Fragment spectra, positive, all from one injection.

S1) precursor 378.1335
378.1337 (999)(precursor)  348.0864 (316)(C20H14NO5+ loss of C2H6)  320.0919 (200)(C19H14NO4+ loss of C3H6O)  363.1110 (122)(C21H17NO5+•)  346.1073 (71)(C21H16NO4+ loss of CH4O)  334.1076 (70)(C20H16NO4+ loss of C2H4O)  317.1051 (67)(C20H15NO3+•)  362.1024 (52)(C21H16NO5+ loss of CH4)  335.1151 (48)(C20H17NO4+•)  318.1128 (31)(C20H16NO3+ loss of C2H4O2)
What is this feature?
The ion is C22H20NO5+. Energy setting: 27.5.

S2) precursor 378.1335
378.1336 (999)(precursor)  348.0864 (330)(C20H14NO5+ loss of C2H6)  320.0913 (190)(C19H14NO4+ loss of C3H6O)  363.1103 (139)(C21H17NO5+•)  346.1074 (77)(C21H16NO4+ loss of CH4O)  317.1051 (65)(C20H15NO3+•)  334.1058 (56)  335.1147 (51)(C20H17NO4+•)  362.1027 (48)(C21H16NO5+ loss of CH4)  345.0991 (37)(C21H15NO4+•)
What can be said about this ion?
The ion is C22H20NO5+. Energy setting: 27.5.

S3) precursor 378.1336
378.1335 (999)(precursor)  348.0864 (315)(C20H14NO5+ loss of C2H6)  320.0915 (189)(C19H14NO4+ loss of C3H6O)  363.1103 (156)(C21H17NO5+•)  317.1040 (63)(C20H15NO3+•)  346.1081 (62)(C21H16NO4+ loss of CH4O)  334.1069 (56)(C20H16NO4+ loss of C2H4O)  335.1147 (53)(C20H17NO4+•)  362.1009 (48)  345.1005 (29)
Which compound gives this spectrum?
The ion is C22H20NO5+. Energy setting: 27.5.

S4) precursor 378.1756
360.1654 (999)(C16H26NO8+ loss of H2O)  216.1228 (679)(C10H18NO4+ loss of C6H10O5)  99.0446 (500)(C5H7O2+)  180.1019 (464)(C10H14NO2+ loss of C6H14O7)  72.0815 (396)(C4H10N+)  342.1547 (382)(C16H24NO7+ loss of 2 H2O)  125.0473 (344)(C6H7NO2+•)  156.0653 (313)(C7H10NO3+)  198.1127 (281)(C10H16NO3+ loss of C6H12O6)  378.1788 (233)(precursor)
What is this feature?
The ion is C16H28NO9+. Energy setting: 27.5.

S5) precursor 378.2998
116.0709 (999)(C5H10NO2+)  70.0659 (797)(C4H8N+)  378.3009 (400)(precursor)  81.0703 (66)(C6H9+)  95.0862 (42)(C7H11+)
What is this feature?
The ion is C23H40NO3+. Likely class: Carboxylic acids and derivatives. Energy setting: 27.5.

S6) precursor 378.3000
72.0816 (999)(C4H10N+)  118.0865 (825)(C5H12NO2+)  86.0607 (687)(C4H8NO+)  336.2212 (341)  101.0601 (331)(C5H9O2+)  378.3001 (204)(precursor)  67.0551 (115)(C5H7+)  121.1016 (109)(C9H13+)  107.0860 (107)(C8H11+)  81.0706 (103)(C6H9+)
What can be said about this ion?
The ion is C23H40NO3+. Likely class: Carboxylic acids and derivatives. Energy setting: 27.5.

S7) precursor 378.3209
378.3213 (999)(precursor)  286.2740 (691)(C17H36NO2+ loss of C3H8O3)  132.1020 (230)(C6H14NO2+)  58.0661 (80)(C3H8N+)  118.0863 (35)(C5H12NO2+)  72.0814 (32)(C4H10N+)  148.0965 (30)(C6H14NO3+)  86.0606 (28)(C4H8NO+)
Which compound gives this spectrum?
The ion is C20H44NO5+. Energy setting: 27.5.

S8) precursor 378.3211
378.3213 (999)(precursor)  286.2740 (574)(C17H36NO2+ loss of C3H8O3)  132.1020 (206)(C6H14NO2+)  242.2482 (72)(C15H32NO+ loss of C5H12O4)  58.0661 (48)(C3H8N+)  118.0867 (40)(C5H12NO2+)  86.0606 (36)(C4H8NO+)  88.0762 (33)(C4H10NO+)  206.1391 (29)(C9H20NO4+ loss of C11H24O)  72.0814 (28)(C4H10N+)
Annotation?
The ion is C20H44NO5+. Energy setting: 27.5.

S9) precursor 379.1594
99.0446 (999)(C5H7O2+)  117.0550 (124)(C5H9O3+)  101.0602 (98)(C5H9O2+)  81.0343 (85)(C5H5O+)  261.0976 (54)(C11H17O7+ loss of C5H10O3)  127.0392 (42)(C6H7O3+)  85.0293 (40)(C4H5O2+)
What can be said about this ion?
The ion is C16H27O10+. Likely class: Saccharolipids. Energy setting: 27.5.

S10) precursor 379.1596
99.0446 (999)(C5H7O2+)  117.0549 (115)(C5H9O3+)  81.0341 (70)(C5H5O+)  85.0291 (70)(C4H5O2+)  83.0498 (67)(C5H7O+)  261.0967 (42)(C11H17O7+ loss of C5H10O3)
What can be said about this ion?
The ion is C16H27O10+. Likely class: Saccharolipids. Energy setting: 27.5.

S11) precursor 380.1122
380.1111 (999)(precursor)  320.0917 (621)(C19H14NO4+ loss of C2H4O2)  292.0965 (519)(C18H14NO3+ loss of C3H4O3)  337.1263 (321)  321.0996 (304)(C19H15NO4+•)  306.0762 (212)(C18H12NO4+ loss of C3H6O2)  336.1233 (142)(C20H18NO4+ loss of CO2)  322.1037 (127)  304.0963 (119)(C19H14NO3+ loss of C2H4O3)  350.1009 (108)
Best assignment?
The ion is C21H18NO6+. Energy setting: 27.5.
Possible structures for C21H18NO6 [M]+ (probability): COc1ccc2cc3[n+](cc2c1OC)C(C(=O)O)Cc1cc2c(cc1-3)OCO2: 0.15; none of these: 0.85

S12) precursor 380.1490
350.1021 (999)(C20H16NO5+ loss of C2H6)  380.1497 (563)(precursor)  365.1255 (220)(C21H19NO5+•)  307.0835 (43)
Annotation?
The ion is C22H22NO5+. Energy setting: 27.5.

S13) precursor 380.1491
380.1492 (999)(precursor)  365.1256 (256)(C21H19NO5+•)  334.1073 (243)(C20H16NO4+ loss of C2H6O)  336.1225 (236)(C20H18NO4+ loss of C2H4O)  364.1176 (199)(C21H18NO5+ loss of CH4)  350.1026 (164)(C20H16NO5+ loss of C2H6)  348.1229 (95)(C21H18NO4+ loss of CH4O)  322.1071 (24)(C19H16NO4+ loss of C3H6O)  332.0909 (19)(C20H14NO4+ loss of C2H8O)  336.0869 (14)
What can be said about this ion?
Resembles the [M]+ spectrum of 13-Methylberberine (COc1ccc2c(C)c3[n+](cc2c1OC)CCc1cc2c(cc1-3)OCO2, m/z 350.1387); the precursor differs by +CH2O. That gives C22H22NO5+. The scaffold is a hypothesis. Energy setting: 27.5.

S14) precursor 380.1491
380.1492 (999)(precursor)  365.1256 (256)(C21H19NO5+•)  334.1073 (243)(C20H16NO4+ loss of C2H6O)  336.1225 (236)(C20H18NO4+ loss of C2H4O)  364.1176 (199)(C21H18NO5+ loss of CH4)  350.1026 (164)(C20H16NO5+ loss of C2H6)  348.1229 (95)(C21H18NO4+ loss of CH4O)  322.1071 (24)(C19H16NO4+ loss of C3H6O)  332.0909 (19)(C20H14NO4+ loss of C2H8O)  336.0869 (14)
What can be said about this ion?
Level 3: related to the [M]+ ion of 13-Methylberberine, COc1ccc2c(C)c3[n+](cc2c1OC)CCc1cc2c(cc1-3)OCO2, with +CH2O (+30.0106 Da). Ion formula C22H22NO5+. The scaffold is a hypothesis. Energy setting: 27.5.

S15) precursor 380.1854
380.1855 (999)(precursor)  350.1384 (555)(C21H20NO4+ loss of C2H6)  346.1434 (222)(C22H20NO3+ loss of CH6O)  347.1519 (167)(C22H21NO3+•)  365.1622 (135)(C22H23NO4+•)  336.1226 (126)(C20H18NO4+ loss of C3H8)  364.1552 (83)(C22H22NO4+ loss of CH4)  332.1283 (76)(C21H18NO3+ loss of C2H8O)  304.1330 (45)(C20H18NO2+ loss of C3H8O2)  336.1601 (42)(C21H22NO3+ loss of C2H4O)
Which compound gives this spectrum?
The ion is C23H26NO4+. Energy setting: 27.5.

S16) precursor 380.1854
380.1855 (999)(precursor)  350.1384 (555)(C21H20NO4+ loss of C2H6)  346.1434 (222)(C22H20NO3+ loss of CH6O)  347.1519 (167)(C22H21NO3+•)  365.1622 (135)(C22H23NO4+•)  336.1226 (126)(C20H18NO4+ loss of C3H8)  364.1552 (83)(C22H22NO4+ loss of CH4)  332.1283 (76)(C21H18NO3+ loss of C2H8O)  304.1330 (45)(C20H18NO2+ loss of C3H8O2)  336.1601 (42)(C21H22NO3+ loss of C2H4O)
Identity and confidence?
The ion is C23H26NO4+. Energy setting: 27.5.

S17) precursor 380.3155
116.0709 (999)(C5H10NO2+)  380.3179 (268)(precursor)  98.0606 (152)(C5H8NO+)  70.0659 (113)(C4H8N+)  95.0861 (108)(C7H11+)  72.0451 (100)(C3H6NO+)  81.0707 (92)(C6H9+)  264.2042 (88)  83.0862 (85)(C6H11+)  67.0550 (47)(C5H7+)
Best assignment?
The ion is C23H42NO3+. Energy setting: 27.5.

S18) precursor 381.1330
381.1336 (999)(precursor)  350.1141 (287)(C21H18O5+•)  335.0912 (274)(C20H15O5+ loss of C2H6O)  349.1068 (231)(C21H17O5+ loss of CH4O)  351.0864 (162)(C20H15O6+ loss of C2H6)  366.1095 (125)(C21H18O6+•)  334.0833 (117)(C20H14O5+•)  319.0604 (103)(C19H11O5+ loss of C3H10O)  307.0966 (85)(C19H15O4+ loss of C3H6O2)  319.0970 (83)(C20H15O4+ loss of C2H6O2)
What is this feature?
The ion is C22H21O6+. Energy setting: 27.5.

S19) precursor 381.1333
381.1334 (999)(precursor)  335.0912 (285)(C20H15O5+ loss of C2H6O)  350.1145 (278)(C21H18O5+•)  349.1067 (240)(C21H17O5+ loss of CH4O)  351.0862 (162)(C20H15O6+ loss of C2H6)  366.1096 (121)(C21H18O6+•)  334.0831 (118)(C20H14O5+•)  319.0601 (83)(C19H11O5+ loss of C3H10O)  319.0974 (80)(C20H15O4+ loss of C2H6O2)  307.0959 (70)(C19H15O4+ loss of C3H6O2)
Which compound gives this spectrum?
The ion is C22H21O6+. Energy setting: 27.5.

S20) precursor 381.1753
99.0446 (999)(C5H7O2+)  85.0655 (304)(C5H9O+)  117.0549 (150)(C5H9O3+)  85.0291 (87)(C4H5O2+)  81.0343 (58)(C5H5O+)  261.0971 (55)(C11H17O7+ loss of C5H12O3)  121.0864 (47)(C5H13O3+)
Annotation?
Ion C16H29O10+, likely [M+H]+ of C16H28O10; structure open. Likely class: Saccharolipids. Energy setting: 27.5.

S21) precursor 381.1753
99.0446 (999)(C5H7O2+)  85.0655 (312)(C5H9O+)  117.0549 (130)(C5H9O3+)  81.0343 (76)(C5H5O+)  261.0967 (71)(C11H17O7+ loss of C5H12O3)  85.0290 (58)(C4H5O2+)
Which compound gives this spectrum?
Ion C16H29O10+, likely [M+H]+ of C16H28O10; structure open. Likely class: Saccharolipids. Energy setting: 27.5.

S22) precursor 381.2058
381.2064 (999)(precursor)  259.0967 (638)(C15H15O4+ loss of C9H14)  335.1996 (220)(C23H27O2+ loss of CH2O2)  299.1273 (162)(C18H19O4+ loss of C6H10)  353.2106 (144)(C23H29O3+ loss of CO)  253.1232 (143)(C17H17O2+ loss of C7H12O2)  109.1015 (120)(C8H13+)  227.1063 (115)(C15H15O2+ loss of C9H14O2)  363.1950 (110)(C24H27O3+ loss of H2O)  95.0863 (83)(C7H11+)
What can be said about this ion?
Tentative composition C24H29O4+. Energy setting: 27.5.

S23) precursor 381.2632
381.2630 (999)(precursor)  165.1274 (842)(C11H17O+)  289.2162 (457)(C19H29O2+ loss of C3H8O3)  191.1431 (225)(C13H19O+ loss of C9H18O4)  93.0703 (185)(C7H9+)  81.0704 (165)(C6H9+)  95.0861 (162)(C7H11+)  363.2515 (157)  109.0652 (137)(C7H9O+)  107.0860 (133)(C8H11+)
What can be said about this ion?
The ion is C22H37O5+. Energy setting: 27.5.

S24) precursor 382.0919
350.0656 (999)(C19H12NO6+ loss of CH4O)  190.0498 (845)(C10H8NO3+ loss of C10H8O4)  382.0917 (508)(precursor)  307.0472 (290)(C17H9NO5+•)  335.0421 (202)  218.0446 (121)(C11H8NO4+ loss of C9H8O3)  172.0390 (64)(C10H6NO2+)
What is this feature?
Ion C20H16NO7+, likely [M+H]+ of C20H15NO7; structure open. Likely class: Isoquinolines and derivatives. Energy setting: 27.5.

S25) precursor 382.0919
350.0660 (999)(C19H12NO6+ loss of CH4O)  190.0501 (647)(C10H8NO3+ loss of C10H8O4)  382.0916 (620)(precursor)  307.0475 (406)(C17H9NO5+•)  335.0429 (297)  364.0814 (258)(C20H14NO6+ loss of H2O)  332.0554 (154)(C19H10NO5+ loss of CH6O2)  291.0526 (111)(C17H9NO4+•)  306.0760 (111)(C18H12NO4+ loss of C2H4O3)  218.0448 (97)(C11H8NO4+ loss of C9H8O3)
Which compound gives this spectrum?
Ion C20H16NO7+, likely [M+H]+ of C20H15NO7; structure open. Likely class: Isoquinolines and derivatives. Energy setting: 27.5.

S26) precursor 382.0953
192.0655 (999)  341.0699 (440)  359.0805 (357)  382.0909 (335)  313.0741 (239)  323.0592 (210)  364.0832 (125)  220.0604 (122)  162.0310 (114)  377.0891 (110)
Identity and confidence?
No annotation. Energy setting: 27.5.

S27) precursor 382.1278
382.1283 (999)(precursor)  352.0813 (770)(C19H14NO6+ loss of C2H6)  367.1048 (330)(C20H17NO6+•)  338.1020 (326)(C19H16NO5+ loss of C2H4O)  350.1027 (136)(C20H16NO5+ loss of CH4O)  306.0760 (111)(C18H12NO4+ loss of C3H8O2)  324.0865 (103)(C18H14NO5+ loss of C3H6O)  334.0713 (80)(C19H12NO5+ loss of C2H8O)  321.0991 (79)(C19H15NO4+•)  320.0915 (47)(C19H14NO4+ loss of C2H6O2)
What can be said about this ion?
The ion is C21H20NO6+. Energy setting: 27.5.

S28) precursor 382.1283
382.1301 (999)(precursor)  367.1056 (821)(C20H17NO6+•)  352.0814 (618)(C19H14NO6+ loss of C2H6)  336.0865 (371)(C19H14NO5+ loss of C2H6O)  364.0815 (230)  338.1028 (106)(C19H16NO5+ loss of C2H4O)  350.1039 (98)(C20H16NO5+ loss of CH4O)  190.0504 (76)(C10H8NO3+ loss of C11H12O3)  320.0557 (73)(C18H10NO5+ loss of C3H10O)  321.0638 (61)
What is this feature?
The ion is C21H20NO6+. Energy setting: 27.5.

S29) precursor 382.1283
364.1177 (999)(C21H18NO5+ loss of H2O)  382.1285 (523)(precursor)  349.0943 (321)(C20H15NO5+•)  320.0916 (164)(C19H14NO4+ loss of C2H6O2)  348.0867 (141)(C20H14NO5+ loss of CH6O)  321.0994 (58)  334.0705 (51)(C19H12NO5+ loss of C2H8O)  339.1110 (40)
Annotation?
Tentative composition C21H20NO6+. Energy setting: 27.5.

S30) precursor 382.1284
382.1286 (999)(precursor)  352.0815 (821)(C19H14NO6+ loss of C2H6)  364.0814 (729)  338.1022 (369)(C19H16NO5+ loss of C2H4O)  367.1051 (342)(C20H17NO6+•)  190.0500 (300)(C10H8NO3+ loss of C11H12O3)  320.0550 (124)(C18H10NO5+ loss of C3H10O)  306.0766 (118)(C18H12NO4+ loss of C3H8O2)  349.0575 (89)  350.1027 (88)(C20H16NO5+ loss of CH4O)
Annotation?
The ion is C21H20NO6+. Energy setting: 27.5.

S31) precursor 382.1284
382.1286 (999)(precursor)  352.0815 (821)(C19H14NO6+ loss of C2H6)  364.0814 (729)  338.1022 (369)(C19H16NO5+ loss of C2H4O)  367.1051 (342)(C20H17NO6+•)  190.0500 (300)(C10H8NO3+ loss of C11H12O3)  320.0550 (124)(C18H10NO5+ loss of C3H10O)  306.0766 (118)(C18H12NO4+ loss of C3H8O2)  349.0575 (89)  350.1027 (88)(C20H16NO5+ loss of CH4O)
What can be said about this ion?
The ion is C21H20NO6+. Energy setting: 27.5.

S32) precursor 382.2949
86.0607 (999)(C4H8NO+)  382.2964 (934)(precursor)  364.2845 (688)(C22H38NO3+ loss of H2O)  128.0708 (445)(C6H10NO2+)  84.0451 (390)(C4H6NO+)  140.0705 (218)(C7H10NO2+)  95.0497 (186)(C6H7O+)  126.0549 (186)(C6H8NO2+)  95.0862 (180)(C7H11+)  112.0758 (177)(C6H10NO+)
Annotation?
The ion is C22H40NO4+. Energy setting: 27.5.

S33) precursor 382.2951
364.2843 (999)(C22H38NO3+ loss of H2O)  110.0604 (541)(C6H8NO+)  140.0706 (503)(C7H10NO2+)  112.0761 (124)(C6H10NO+)  84.0451 (108)(C4H6NO+)  86.0607 (101)(C4H8NO+)  95.0862 (72)(C7H11+)  67.0551 (70)(C5H7+)  98.0607 (67)(C5H8NO+)  69.0706 (65)(C5H9+)
Annotation?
Tentative composition C22H40NO4+. Energy setting: 27.5.

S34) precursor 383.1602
325.1183 (999)(C18H17N2O4+ loss of C3H6O)  383.1607 (691)(precursor)  368.1371 (389)(C20H20N2O5+•)  353.1133 (158)(C19H17N2O5+ loss of C2H6)  340.1420 (142)(C19H20N2O4+•)
What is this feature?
The ion is C21H23N2O5+. Energy setting: 27.5.

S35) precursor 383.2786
347.2578 (999)(C22H35O3+ loss of 2 H2O)  279.1954 (360)(C17H27O3+ loss of C5H12O2)  319.2626 (241)(C21H35O2+ loss of CH2O2 + H2O)  95.0860 (218)(C7H11+)  365.2684 (194)(C22H37O4+ loss of H2O)  223.2055 (188)(C15H27O+ loss of C7H12O4)  111.0443 (165)(C6H7O2+)  83.0498 (161)(C5H7O+)  107.0860 (136)(C8H11+)  135.1169 (127)(C10H15+)
Identity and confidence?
The ion is C22H39O5+. Energy setting: 27.5.

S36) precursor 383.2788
149.1326 (999)(C11H17+)  347.2578 (887)(C22H35O3+ loss of 2 H2O)  383.2800 (828)(precursor)  83.0863 (556)(C6H11+)  231.1586 (523)(C12H23O4+ loss of C10H16O)  81.0705 (465)(C6H9+)  69.0705 (414)(C5H9+)  365.2657 (351)  95.0859 (303)(C7H11+)  93.0704 (302)(C7H9+)
Which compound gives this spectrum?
The ion is C22H39O5+. Energy setting: 27.5.

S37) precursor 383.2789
383.2790 (999)(precursor)  81.0707 (375)(C6H9+)  95.0861 (359)(C7H11+)  67.0551 (336)(C5H7+)  277.2167 (327)(C18H29O2+ loss of C4H10O3)  121.1014 (295)(C9H13+)  93.0707 (246)(C7H9+)  135.1172 (229)(C10H15+)  69.0707 (215)(C5H9+)  79.0551 (211)(C6H7+)
Which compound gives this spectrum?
The ion is C22H39O5+. Energy setting: 27.5.

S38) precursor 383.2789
383.2779 (999)(precursor)  291.2321 (929)(C19H31O2+ loss of C3H8O3)  165.1277 (608)(C11H17O+)  109.0651 (264)(C7H9O+)  81.0707 (251)(C6H9+)  200.2373 (231)  71.0863 (186)(C5H11+)  95.0861 (168)(C7H11+)  93.0703 (138)(C7H9+)  109.1013 (86)(C8H13+)
Identity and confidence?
Ion C22H39O5+, likely [M+H]+ of C22H38O5; structure open. Likely class: Fatty Acyls. Energy setting: 27.5.
Possible structures for C22H38O5 [M+H]+ (probability): CCCCCc1cc(C)c(CCCCCCCCC(=O)OCC(O)CO)o1 (in silico): 0.08; CCCCc1oc(CCCCCCCCC(=O)OCC(O)CO)c(C)c1C (in silico): 0.04; none of these: 0.88

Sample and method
Source given for the study: Coptis chinensis
MS platform: Q Exactive
Study: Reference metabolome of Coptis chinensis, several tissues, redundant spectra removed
